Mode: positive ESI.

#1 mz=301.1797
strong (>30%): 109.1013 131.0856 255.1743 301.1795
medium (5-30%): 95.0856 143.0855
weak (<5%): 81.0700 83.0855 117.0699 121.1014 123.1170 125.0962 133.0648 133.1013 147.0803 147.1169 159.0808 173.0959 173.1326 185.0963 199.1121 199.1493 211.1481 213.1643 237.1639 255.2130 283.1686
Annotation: Ion formula C19H25O3+; adduct and structure open. Class: Prenol lipids. Retention time: 4.8 min.
Peak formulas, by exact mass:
  301.1795 = C19H25O3+ precursor
  255.1743 = C18H23O+ (CH2O2 lost)
  237.1639 = C18H21+ (CH2O2 + H2O lost)
  211.1481 = C16H19+ (C3H6O3 lost)
  199.1121 = C14H15O+
  173.1326 = C13H17+
  173.0959 = C12H13O+
  147.0803 = C10H11O+
  143.0855 = C11H11+
  133.1013 = C10H13+
  133.0648 = C9H9O+
  131.0856 = C10H11+
  117.0699 = C9H9+
  109.1013 = C8H13+
  95.0856 = C7H11+
  81.0700 = C6H9+

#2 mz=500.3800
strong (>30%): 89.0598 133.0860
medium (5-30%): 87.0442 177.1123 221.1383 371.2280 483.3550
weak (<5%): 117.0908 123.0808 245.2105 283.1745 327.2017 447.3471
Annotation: Likely formula C24H50O9 ([M+NH4]+, ion C24H54NO9+). Retention time: 4.8 min.
Chance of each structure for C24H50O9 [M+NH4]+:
  0.47 CCCCCCCCOCCOCCOCCOCCOCCOCCOCCOCCO
  0.05 CCCCC(CC)COCCOCCOCCOCCOCCOCCOCCOCCO
  0.48 other
Peak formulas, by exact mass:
  483.3550 = C24H51O9+ (NH3 lost)
  371.2280 = C16H35O9+
  283.1745 = C12H27O7+
  221.1383 = C10H21O5+
  177.1123 = C8H17O4+
  133.0860 = C6H13O3+
  89.0598 = C4H9O2+
  87.0442 = C4H7O2+

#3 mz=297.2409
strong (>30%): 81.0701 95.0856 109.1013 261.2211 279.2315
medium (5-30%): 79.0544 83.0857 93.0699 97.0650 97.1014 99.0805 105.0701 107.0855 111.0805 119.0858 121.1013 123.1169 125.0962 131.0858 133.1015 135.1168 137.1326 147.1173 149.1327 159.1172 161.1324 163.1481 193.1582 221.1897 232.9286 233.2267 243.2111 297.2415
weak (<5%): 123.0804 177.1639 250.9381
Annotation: Ion formula C18H33O3+; adduct and structure open. Retention time: 4.9 min.
Peak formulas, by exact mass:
  297.2415 = C18H33O3+ precursor
  279.2315 = C18H31O2+ (H2O lost)
  261.2211 = C18H29O+ (2 H2O lost)
  243.2111 = C18H27+ (3 H2O lost)
  233.2267 = C17H29+ (CH2O2 + H2O lost)
  221.1897 = C15H25O+ (C3H8O2 lost)
  193.1582 = C13H21O+
  177.1639 = C13H21+
  163.1481 = C12H19+
  161.1324 = C12H17+
  159.1172 = C12H15+
  149.1327 = C11H17+
  147.1173 = C11H15+
  137.1326 = C10H17+
  135.1168 = C10H15+
  133.1015 = C10H13+
  131.0858 = C10H11+
  125.0962 = C8H13O+
  123.1169 = C9H15+
  123.0804 = C8H11O+
  121.1013 = C9H13+
  119.0858 = C9H11+
  111.0805 = C7H11O+
  109.1013 = C8H13+
  107.0855 = C8H11+
  105.0701 = C8H9+
  99.0805 = C6H11O+
  97.1014 = C7H13+
  97.0650 = C6H9O+
  95.0856 = C7H11+
  93.0699 = C7H9+
  83.0857 = C6H11+
  81.0701 = C6H9+
  79.0544 = C6H7+

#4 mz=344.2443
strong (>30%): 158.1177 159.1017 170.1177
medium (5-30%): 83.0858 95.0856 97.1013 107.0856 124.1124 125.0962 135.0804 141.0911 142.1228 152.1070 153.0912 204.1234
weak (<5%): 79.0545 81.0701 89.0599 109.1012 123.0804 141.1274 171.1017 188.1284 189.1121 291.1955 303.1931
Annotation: Likely formula C18H33NO5 ([M+H]+, ion C18H34NO5+). Retention time: 4.8 min.
Chance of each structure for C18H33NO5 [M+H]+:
  0.13 CCCCCCCCC(=O)OOC(=O)CCCCCCCC(N)=O (in silico)
  0.87 other
Peak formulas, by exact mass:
  204.1234 = C9H18NO4+
  189.1121 = C9H17O4+
  170.1177 = C9H16NO2+
  159.1017 = C8H15O3+
  158.1177 = C8H16NO2+
  153.0912 = C9H13O2+
  152.1070 = C9H14NO+
  142.1228 = C8H16NO+
  141.0911 = C8H13O2+
  135.0804 = C9H11O+
  125.0962 = C8H13O+
  124.1124 = C8H14N+
  107.0856 = C8H11+
  97.1013 = C7H13+
  95.0856 = C7H11+
  83.0858 = C6H11+

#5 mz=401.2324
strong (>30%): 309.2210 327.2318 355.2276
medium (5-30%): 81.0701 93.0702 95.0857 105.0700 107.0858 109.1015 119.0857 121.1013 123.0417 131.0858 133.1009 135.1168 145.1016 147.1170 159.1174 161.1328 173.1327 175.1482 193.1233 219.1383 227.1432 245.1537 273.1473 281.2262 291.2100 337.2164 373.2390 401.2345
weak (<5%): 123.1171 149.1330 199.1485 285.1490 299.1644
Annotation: Ion formula C24H33O5+; adduct and structure open. Retention time: 4.7 min.
Peak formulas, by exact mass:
  401.2345 = C24H33O5+ precursor
  373.2390 = C23H33O4+ (CO lost)
  355.2276 = C23H31O3+ (CH2O2 lost)
  337.2164 = C23H29O2+ (CH2O2 + H2O lost)
  327.2318 = C22H31O2+ (C2H2O3 lost)
  309.2210 = C22H29O+ (C2H4O4 lost)
  291.2100 = C22H27+
  281.2262 = C21H29+
  245.1537 = C16H21O2+
  227.1432 = C16H19O+
  219.1383 = C14H19O2+
  193.1233 = C12H17O2+
  175.1482 = C13H19+
  173.1327 = C13H17+
  161.1328 = C12H17+
  159.1174 = C12H15+
  147.1170 = C11H15+
  145.1016 = C11H13+
  135.1168 = C10H15+
  133.1009 = C10H13+
  131.0858 = C10H11+
  121.1013 = C9H13+
  119.0857 = C9H11+
  109.1015 = C8H13+
  107.0858 = C8H11+
  105.0700 = C8H9+
  95.0857 = C7H11+
  93.0702 = C7H9+
  81.0701 = C6H9+

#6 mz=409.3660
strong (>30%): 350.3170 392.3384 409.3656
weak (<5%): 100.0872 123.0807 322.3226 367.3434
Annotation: No confident match or formula. Retention time: 4.8 min.

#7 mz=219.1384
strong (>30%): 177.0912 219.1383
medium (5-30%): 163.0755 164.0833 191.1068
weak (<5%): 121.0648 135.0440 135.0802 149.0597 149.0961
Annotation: Ion formula C14H19O2+; adduct and structure open. Retention time: 4.8 min.
Chance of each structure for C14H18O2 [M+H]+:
  0.12 2,2,7,7-tetramethyl-3,6-dihydrofuro[3,2-g][1]benzofuran, CC1(C)Cc2ccc3c(c2O1)OC(C)(C)C3
  0.05 3,8-dimethyl-2,3,4,7,8,9-hexahydropyrano[2,3-g]chromene, CC1COc2cc3c(cc2C1)OCC(C)C3
  0.04 2,2-dimethyl-7-(2-methylprop-2-enoxy)-3H-1-benzofuran, C=C(C)COc1cccc2c1OC(C)(C)C2
  0.79 other
Peak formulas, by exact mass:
  219.1383 = C14H19O2+ precursor
  191.1068 = C12H15O2+ (C2H4 lost)
  177.0912 = C11H13O2+ (C3H6 lost)
  164.0833 = C10H12O2+•
  163.0755 = C10H11O2+ (C4H8 lost)
  121.0648 = C8H9O+ (C6H10O lost)

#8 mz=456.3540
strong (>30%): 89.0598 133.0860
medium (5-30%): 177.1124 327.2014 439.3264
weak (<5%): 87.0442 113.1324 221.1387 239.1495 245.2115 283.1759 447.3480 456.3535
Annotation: Likely formula C22H46O8 ([M+NH4]+, ion C22H50NO8+). Class: Organooxygen compounds. Retention time: 4.8 min.
Chance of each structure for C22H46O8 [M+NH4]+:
  0.47 CCCCCCCCOCCOCCOCCOCCOCCOCCOCCO
  0.09 CCCCC(CC)COCCOCCOCCOCCOCCOCCOCCO
  0.44 other
Peak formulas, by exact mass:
  456.3535 = C22H50NO8+ precursor
  439.3264 = C22H47O8+ (NH3 lost)
  327.2014 = C14H31O8+
  239.1495 = C10H23O6+
  177.1124 = C8H17O4+
  133.0860 = C6H13O3+
  89.0598 = C4H9O2+

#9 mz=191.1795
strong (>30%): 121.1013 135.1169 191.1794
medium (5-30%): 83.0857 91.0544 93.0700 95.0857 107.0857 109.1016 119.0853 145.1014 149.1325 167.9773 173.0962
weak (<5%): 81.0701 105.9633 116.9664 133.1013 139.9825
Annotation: Ion formula C14H23+; adduct and structure open. Retention time: 4.7 min.
Peak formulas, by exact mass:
  191.1794 = C14H23+ precursor
  149.1325 = C11H17+ (C3H6 lost)
  135.1169 = C10H15+ (C4H8 lost)
  121.1013 = C9H13+ (C5H10 lost)
  119.0853 = C9H11+ (C5H12 lost)
  109.1016 = C8H13+ (C6H10 lost)
  107.0857 = C8H11+ (C6H12 lost)
  95.0857 = C7H11+ (C7H12 lost)
  93.0700 = C7H9+ (C7H14 lost)
  91.0544 = C7H7+
  83.0857 = C6H11+

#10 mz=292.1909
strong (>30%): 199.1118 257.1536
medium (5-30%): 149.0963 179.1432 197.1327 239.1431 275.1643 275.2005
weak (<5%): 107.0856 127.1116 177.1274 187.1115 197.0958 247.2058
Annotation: Ion formula C17H26NO3+; adduct and structure open. Retention time: 4.8 min.
Peak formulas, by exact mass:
  275.1643 = C17H23O3+ (NH3 lost)
  257.1536 = C17H21O2+ (H2O + NH3 lost)
  239.1431 = C17H19O+ (2 H2O + NH3 lost)
  199.1118 = C14H15O+ (C3H11NO2 lost)
  197.1327 = C15H17+ (C2H9NO3 lost)
  197.0958 = C14H13O+ (C3H13NO2 lost)
  179.1432 = C12H19O+
  149.0963 = C10H13O+

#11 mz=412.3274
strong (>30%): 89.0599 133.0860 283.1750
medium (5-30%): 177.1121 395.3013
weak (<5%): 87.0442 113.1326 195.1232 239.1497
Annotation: Likely formula C20H42O7 ([M+NH4]+, ion C20H46NO7+). Class: Organooxygen compounds. Retention time: 4.8 min.
Chance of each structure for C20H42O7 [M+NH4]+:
  0.38 CCCCCCCCOCCOCCOCCOCCOCCOCCO
  0.04 CCCCC(CC)COCCOCCOCCOCCOCCOCCO
  0.58 other
Peak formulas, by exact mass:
  395.3013 = C20H43O7+ (NH3 lost)
  283.1750 = C12H27O7+
  239.1497 = C10H23O6+
  195.1232 = C8H19O5+
  177.1121 = C8H17O4+
  133.0860 = C6H13O3+
  89.0599 = C4H9O2+

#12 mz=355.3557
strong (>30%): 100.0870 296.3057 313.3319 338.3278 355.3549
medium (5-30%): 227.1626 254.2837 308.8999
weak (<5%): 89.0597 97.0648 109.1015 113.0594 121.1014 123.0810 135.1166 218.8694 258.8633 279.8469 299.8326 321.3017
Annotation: Likely formula C19H42N6 ([M+H]+, ion C19H43N6+). Class: Organonitrogen compounds. Retention time: 4.7 min.
Chance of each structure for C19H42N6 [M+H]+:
  0.12 NC(N)=NCCCCCCCCCCCCCCCCCN=C(N)N (in silico)
  0.88 other
Peak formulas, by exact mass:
  355.3549 = C19H43N6+ precursor
  338.3278 = C19H40N5+ (NH3 lost)
  313.3319 = C18H41N4+ (CH2N2 lost)
  296.3057 = C18H38N3+ (CH5N3 lost)
  100.0870 = C4H10N3+

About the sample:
Species: Amycolatopsis
Mass spectrometer: Q-Exactive
Study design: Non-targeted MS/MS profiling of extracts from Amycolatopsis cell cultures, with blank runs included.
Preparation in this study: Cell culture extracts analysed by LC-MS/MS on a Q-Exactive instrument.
Material: cell culture extract
Method: Q-Exactive LC-MS/MS
Study: Amycolatopsis Extracts
